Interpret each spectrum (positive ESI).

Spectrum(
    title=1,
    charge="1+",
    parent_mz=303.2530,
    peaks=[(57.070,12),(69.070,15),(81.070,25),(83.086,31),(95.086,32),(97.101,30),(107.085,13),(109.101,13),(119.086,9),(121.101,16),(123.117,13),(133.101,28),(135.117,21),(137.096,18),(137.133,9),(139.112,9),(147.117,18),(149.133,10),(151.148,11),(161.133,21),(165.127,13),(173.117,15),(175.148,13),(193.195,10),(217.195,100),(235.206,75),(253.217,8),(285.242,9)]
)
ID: C17H35O4+; most likely C17H34O4 as [M+H]+. No structure assigned. (p = 0.97). It comes off at 1202 s.
Fragment ions: 57.070 = C4H9+; 69.070 = C5H9+; 81.070 = C6H9+; 83.086 = C6H11+; 95.086 = C7H11+; 97.101 = C7H13+; 107.085 = C8H11+; 109.101 = C8H13+; 119.086 = C9H11+; 123.117 = C9H15+; 133.101 = C10H13+; 135.117 = C10H15+; 137.096 = C9H13O+; 137.133 = C10H17+; 139.112 = C9H15O+; 147.117 = C11H15+; 149.133 = C11H17+; 151.148 = C11H19+; 161.133 = C12H17+; 165.127 = C11H17O+; 173.117 = C9H17O3+; 193.195 = C14H25+; 217.195 = C16H25+; 235.206 = C16H27O+; 253.217 = C16H29O2+; 285.242 = C17H33O3+
Structure candidates for C17H34O4 [M+H]+, most likely first: 0.28 methyl 10,16-dihydroxyhexadecanoate, COC(=O)CCCCCCCCC(O)CCCCCCO; 0.14 methyl 9,16-dihydroxyhexadecanoate, COC(=O)CCCCCCCC(O)CCCCCCCO; 0.04 methyl 7,16-dihydroxyhexadecanoate, COC(=O)CCCCCC(O)CCCCCCCCCO; 0.03 methyl 8,16-dihydroxyhexadecanoate, COC(=O)CCCCCCC(O)CCCCCCCCO; 0.51 none of these

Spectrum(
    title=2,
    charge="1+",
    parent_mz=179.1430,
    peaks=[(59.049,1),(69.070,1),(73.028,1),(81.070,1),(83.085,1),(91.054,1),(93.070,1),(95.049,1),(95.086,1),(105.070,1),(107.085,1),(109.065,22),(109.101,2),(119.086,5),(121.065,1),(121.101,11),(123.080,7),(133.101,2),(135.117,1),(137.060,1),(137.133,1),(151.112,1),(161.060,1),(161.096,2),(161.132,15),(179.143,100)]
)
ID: Level 3: related to the [M+H]+ ion of Cashmeran, CC1C(C)(C)C2=C(C(=O)CCC2)C1(C)C, with -C2H4 (-28.0313 Da). So [M+H]+ of C12H18O. The formula is firmer than the structure. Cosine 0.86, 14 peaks. It comes off at 1207 s.
Fragment ions: 81.070 = C6H9+; 91.054 = C7H7+; 93.070 = C7H9+; 95.049 = C6H7O+; 95.086 = C7H11+; 105.070 = C8H9+; 107.085 = C8H11+; 109.065 = C7H9O+; 109.101 = C8H13+; 119.086 = C9H11+; 123.080 = C8H11O+; 133.101 = C10H13+; 135.117 = C10H15+; 151.112 = C10H15O+; 161.132 = C12H17+; 179.143 = C12H19O+ (precursor)

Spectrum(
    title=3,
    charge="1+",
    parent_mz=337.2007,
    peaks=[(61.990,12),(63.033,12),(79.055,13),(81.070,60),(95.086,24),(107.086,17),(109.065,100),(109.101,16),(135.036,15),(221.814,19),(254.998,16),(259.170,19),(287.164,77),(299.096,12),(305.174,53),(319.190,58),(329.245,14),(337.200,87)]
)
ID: Composition C19H29O5+; not identified further. (p = 0.99). It comes off at 1220 s.
Fragment ions: 79.055 = C6H7+; 81.070 = C6H9+; 95.086 = C7H11+; 107.086 = C8H11+; 109.065 = C7H9O+; 109.101 = C8H13+; 259.170 = C17H23O2+; 287.164 = C18H23O3+; 305.174 = C18H25O4+; 319.190 = C19H27O4+; 337.200 = C19H29O5+ (precursor)

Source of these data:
Source given for the study: environmental samples
Sample metadata: extract: PPL solid-phase extraction; material: algae extract; method: laboratory 24
Dataset: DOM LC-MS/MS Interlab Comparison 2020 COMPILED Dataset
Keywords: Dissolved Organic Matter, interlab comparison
